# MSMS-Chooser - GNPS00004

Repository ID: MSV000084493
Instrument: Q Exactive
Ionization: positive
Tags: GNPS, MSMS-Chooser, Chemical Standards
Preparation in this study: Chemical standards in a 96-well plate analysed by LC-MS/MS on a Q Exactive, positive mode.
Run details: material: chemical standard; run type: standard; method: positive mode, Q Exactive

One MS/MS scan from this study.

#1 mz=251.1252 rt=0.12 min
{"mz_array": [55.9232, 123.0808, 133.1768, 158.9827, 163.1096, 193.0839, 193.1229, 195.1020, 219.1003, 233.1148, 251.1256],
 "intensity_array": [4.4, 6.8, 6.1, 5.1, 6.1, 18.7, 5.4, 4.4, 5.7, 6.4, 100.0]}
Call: C12H20NaO4+; most likely C12H20O4 as [M+Na]+. No structure assigned. (p = 0.92).
Structure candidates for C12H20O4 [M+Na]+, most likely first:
  9,11-dioxododecanoic acid, CC(=O)CC(=O)CCCCCCCC(=O)O: 0.27
  something else: 0.73
Peaks:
  123.0808 C8H11O+ loss of C4H9NaO3
  163.1096 C9H16NaO+ loss of C3H4O3
  193.0839 C9H14NaO3+ loss of C3H6O
  193.1229 C12H17O2+ loss of H3NaO2
  195.1020 C11H15O3+ loss of CH5NaO
  219.1003 C11H16NaO3+ loss of CH4O
  233.1148 C12H18NaO3+ loss of H2O
  251.1256 C12H20NaO4+ (precursor)
